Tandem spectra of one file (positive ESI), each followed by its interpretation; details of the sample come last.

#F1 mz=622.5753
over 50%: 339.2880 [C21H39O3+] | 10 to 50%: 264.2667, 604.5995, 622.5837 [C39H76NO4+ precursor] | up to 10%: 252.2698, 265.2494, 266.2824, 282.2774, 337.2710, 586.5915, 605.5475
The ion is C39H76NO4+. Another ion of the same compound would help confirm this. (p = 0.96). RT = 512 s

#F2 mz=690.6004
over 50%: 341.3054 [C21H41O3+], 389.3052 [C25H41O3+], 655.5637 [C43H75O4+ (loss of H2O + NH3)], 673.5741 [C43H77O5+ (loss of NH3)], 690.5990 [C43H80NO5+ precursor] | 10 to 50%: 297.2578 [C22H33+], 315.2688 [C22H35O+] | up to 10%: 95.0873, 119.0868, 121.1021, 123.1172, 131.0866, 133.1025, 135.1177, 145.1015, 147.1181, 161.1330, 171.1185, 175.1492, 185.1339, 189.1665, 199.1486, 201.1643, 203.1798 [C15H23+], 205.1960, 213.1629, 215.1800, 217.1959 [C16H25+], 231.2113, 267.2690, 285.2805, 287.2736, 371.2943, 575.4895, 589.4845
Lipid: DG 18:0_22:4 (C43H76O5, [M+NH4]+). Double-bond positions are not determined. RT = 507 s

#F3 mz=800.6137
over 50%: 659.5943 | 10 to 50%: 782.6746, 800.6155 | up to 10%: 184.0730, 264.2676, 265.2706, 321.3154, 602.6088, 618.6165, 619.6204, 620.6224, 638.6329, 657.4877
Level 3: PE 40:2 | C45H86NO8P | [M+H]+. Sum composition; the individual chains are not resolved. RT = 487 s

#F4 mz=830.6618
over 50%: 830.6569 [C47H93NO8P+ precursor] | 10 to 50%: 184.0741 [C5H15NO4P+], 650.6409, 668.6506, 795.6860 | up to 10%: 125.0010, 264.2680, 265.2723, 266.2838, 284.2953, 384.3836, 531.4036, 615.6239, 632.6300, 633.6334 [C46H81+], 651.6484, 687.6222, 688.6259, 689.6324, 812.6837, 813.6954, 827.9901
Lipid: PC 39:1 (C47H92NO8P, [M+H]+). Sum composition; the individual chains are not resolved. RT = 508 s

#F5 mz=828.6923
over 50%: 630.6125 [C46H78+•], 648.6228 [C46H80O+•], 810.6738 | 10 to 50%: 264.2677 [C18H34N+], 618.6144 [C45H78+•], 632.6315 [C42H82NO2+], 666.6360 [C46H82O2+•], 828.6862 [C48H94NO9+ precursor] | up to 10%: 184.0735, 247.2420, 252.2682 [C17H34N+], 265.2513, 282.2792 [C18H36NO+], 292.2999, 366.3723, 384.3830 [C24H50NO2+], 426.3933, 444.3299, 602.6196, 628.5956, 646.5508, 792.6649, 808.0793, 811.8774, 811.9097, 812.1392, 812.2993, 812.5439, 812.7654, 812.9783, 826.0267
Ion C48H94NO9+, likely [M+H]+ of C48H93NO9; structure open. Class: Sphingolipids. (p = 0.99). RT = 494 s

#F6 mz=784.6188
over 50%: 395.3516 [C25H47O3+], 784.6172 [C45H87NO7P+ precursor] | 10 to 50%: 390.2768 [C20H41NO4P+], 393.3362 [C25H45O3+], 643.5997 [C43H79O3+] | up to 10%: 135.1171, 264.2685, 292.3020, 305.2838, 307.2995, 321.3169, 339.2896 [C21H39O3+], 364.3601, 392.2919 [C20H43NO4P+], 421.3656, 446.3380, 464.3135, 516.3427, 518.3608 [C27H53NO6P+], 604.6002, 625.5869, 766.6187, 782.1255
Ion C45H87NO7P+, likely [M+H]+ of C45H86NO7P; structure open. Class: Glycerophospholipids. (p = 0.99). RT = 504 s

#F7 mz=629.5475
over 50%: 629.5478 [C41H73O4+ precursor] | 10 to 50%: 287.2348, 611.5397 [C41H71O3+ (loss of H2O)] | up to 10%: 119.0863 [C9H11+], 131.0836, 133.1036, 143.0870, 161.1358, 171.1122, 175.1445, 177.1646 [C13H21+], 185.1327 [C14H17+], 187.1460, 189.1622, 199.1478 [C15H19+], 201.1678, 203.1806 [C15H23+], 243.2145, 245.2255 [C18H29+], 259.2425 [C19H31+], 262.2514, 263.2546, 264.2656, 265.2676, 269.2270 [C20H29+], 281.2662, 289.2724, 305.2413, 307.3055, 329.2966, 342.3088, 361.2727 [C23H37O3+], 363.2907 [C23H39O3+], 594.5566, 611.5834, 627.5183
The ion is C41H73O4+. Class: Glycerolipids. (p = 0.92). RT = 491 s

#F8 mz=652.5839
over 50%: 617.5466, 634.6379, 652.5874 [C40H78NO5+ precursor] | 10 to 50%: 264.2688 [C18H34N+], 265.2715, 339.2891 [C21H39O3+], 341.3071 [C21H41O3+], 353.3068 [C22H41O3+] | up to 10%: 253.2692, 266.2776, 277.2526, 279.2656, 283.2845, 327.2897 [C20H39O3+], 337.2737 [C21H37O3+], 351.2910 [C22H39O3+], 355.3225 [C22H43O3+], 365.3047 [C23H41O3+], 367.3206, 550.6264, 604.6365, 615.5694, 616.6284, 632.6201, 635.5580
Fragments are those of a diacylglycerol. Mass fits DG 37:2, C40H74O5, as [M+NH4]+. RT = 501 s

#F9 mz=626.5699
over 50%: 591.5328 [C38H71O4+ (loss of H2O + NH3)] | 10 to 50%: 325.2744 [C20H37O3+], 327.2900 [C20H39O3+], 339.2899 [C21H39O3+], 341.3069 [C21H41O3+], 626.5714 [C38H76NO5+ precursor] | up to 10%: 265.2560, 311.2565, 313.2752, 353.3043, 355.3178, 609.5435 [C38H73O5+ (loss of NH3)]
Fragments are those of a diacylglycerol. Mass fits DG 17:0_18:1, C38H72O5, as [M+NH4]+. Double-bond positions are not determined. RT = 499 s

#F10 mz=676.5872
over 50%: 355.3199 [C22H43O3+], 676.5830 [C42H78NO5+ precursor] | 10 to 50%: 264.2690 [C18H34N+], 287.2361 [C20H31O+], 361.2731 [C23H37O3+], 641.5475 [C42H73O4+ (loss of H2O + NH3)], 658.6479, 659.5629 [C42H75O5+ (loss of NH3)] | up to 10%: 95.0869, 119.0877, 131.0861, 133.1010, 135.1163, 185.1334, 189.1227, 189.1647, 199.1497, 203.1798 [C15H23+], 245.2237, 252.2696, 259.2417, 269.2272 [C20H29+], 281.2779, 282.2812, 292.3001 [C20H38N+], 299.2951, 503.4155, 628.6393, 640.6400, 674.4293
Lipid: DG 19:0_20:4 (C42H74O5, [M+NH4]+). RT = 504 s

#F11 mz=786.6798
over 50%: 606.6147, 624.6252 [C44H80O+•] | 10 to 50%: 786.6732 | up to 10%: 184.0727, 266.2831 [C18H36N+], 284.2937 [C18H38NO+], 302.3035, 340.3571 [C22H46NO+], 588.6056, 768.6624
C46H91NO8, seen as [M+H]+: HexCer 40:0;O2. Only the total of carbons and double bonds is known. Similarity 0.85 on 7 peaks. RT = 490 s

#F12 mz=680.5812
over 50%: 409.3302 [C25H45O4+], 575.5018 [C37H67O4+], 680.5780 [C41H78NO6+ precursor] | 10 to 50%: 381.2986 [C23H41O4+], 383.3149 [C23H43O4+], 407.3142 [C25H43O4+] | up to 10%: 71.0500, 135.1169, 237.2215, 263.2364, 265.2513, 435.3453, 547.4713 [C35H63O4+], 603.5317, 645.5511, 662.6445, 663.5471, 678.4055
Level 3: TG 38:2 | C41H74O6 | [M+NH4]+. Only the total of carbons and double bonds is known. RT = 512 s

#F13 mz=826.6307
over 50%: 685.6090, 808.6884 | 10 to 50%: 628.6250 [C39H82NO4+], 645.6331, 646.6355 | up to 10%: 184.0730, 264.2679 [C18H34N+], 265.2714, 266.2761, 278.2824, 279.2848, 282.2778, 606.6131, 616.6205, 626.6226, 627.6195, 630.6432, 644.6288, 664.6437 [C46H82NO+], 807.6827
Fragments are those of a phosphatidylethanolamine. Mass fits PE 42:3, C47H88NO8P, as [M+H]+. Only the total of carbons and double bonds is known. RT = 490 s

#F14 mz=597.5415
over 50%: 579.5333 [C37H71O4+ (loss of H2O)] | 10 to 50%: 313.2746 [C19H37O3+], 341.3058 [C21H41O3+] | up to 10%: 239.2381, 314.2786, 339.2902 [C21H39O3+], 340.2915
Ion C37H73O5+, likely [M+H]+ of C37H72O5; structure open. Class: Glycerolipids. (p = 0.99). RT = 507 s

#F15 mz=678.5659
over 50%: 407.3153 [C25H43O4+], 678.5656 [C41H76NO6+ precursor] | 10 to 50%: 381.2991 [C23H41O4+], 573.4862 [C37H65O4+] | up to 10%: 95.0860, 121.1018, 123.1169, 135.1167, 137.1328, 145.0889, 219.2098, 237.2216, 245.2270, 261.2244, 263.2367 [C18H31O+], 319.2640, 328.2905, 337.2744, 341.3072, 379.2826 [C23H39O4+], 383.3154 [C23H43O4+], 405.2969, 409.3301 [C25H45O4+], 601.5188 [C39H69O4+ (loss of C2H7NO2)], 603.5403, 643.5214, 661.5397 [C41H73O6+ (loss of NH3)], 676.4326
Ion C41H76NO6+, likely [M+NH4]+ of C41H72O6; structure open. (p = 0.99). RT = 494 s

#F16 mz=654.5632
over 50%: 381.3000 [C23H41O4+], 549.4864 [C35H65O4+], 654.5651 [C39H76NO6+ precursor] | 10 to 50%: 355.2841 [C21H39O4+], 383.3151 [C23H43O4+], 409.3322 [C25H45O4+] | up to 10%: 71.0504, 219.2128, 237.2203, 239.2388, 265.2519, 521.4507, 577.5183 [C37H69O4+ (loss of C2H7NO2)], 636.6478, 637.5415, 652.4688
Ion C39H76NO6+, likely [M+NH4]+ of C39H72O6; structure open. Class: Glycerolipids. (p = 0.99). RT = 509 s

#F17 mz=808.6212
over 50%: 417.3349 [C27H45O3+], 808.6165 [C47H87NO7P+ precursor] | 10 to 50%: 392.2909 [C20H43NO4P+], 667.5980 | up to 10%: 184.0731, 264.2683, 294.3146 [C20H40N+], 307.2984 [C21H39O+], 343.2983 [C24H39O+], 386.3391, 389.3047, 390.2787, 416.0071, 419.3495, 420.3232, 466.3256, 540.3398, 628.6088, 649.5892, 790.6244, 806.0356
Level 3: C47H86NO7P | [M+H]+ | PE O-42:5 or isomer. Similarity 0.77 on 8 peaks. RT = 493 s

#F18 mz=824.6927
over 50%: 824.6858 | 10 to 50%: 264.2674 [C18H34N+], 644.6289 [C47H80+•], 683.5890, 781.5634 | up to 10%: 120.9658, 164.0064, 184.0708, 185.0803, 252.2640, 278.2838 [C19H36N+], 282.2791, 398.4000 [C25H52NO2+], 632.6197, 632.6448, 642.6038, 646.6385 [C47H82+•], 646.6649, 661.6105 [C43H81O4+], 662.6407 [C47H82O+•], 760.5915, 765.5714, 765.5903, 806.6689, 806.6973, 819.6544
Level 3: HexCer 18:1;O2/25:1 | C49H93NO8 | [M+H]+. RT = 513 s

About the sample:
Sample origin: Mus musculus
This injection: method: QTOF positive mode; strain: BKS (C57BLKS/J); genotype: db/+ heterozygote; time: 36 weeks of age; treatment: control diet; material: sciatic nerve
Study: Metabolomics Workbench ST000780 - GNPS - High fat diet and sciatic nerves functions
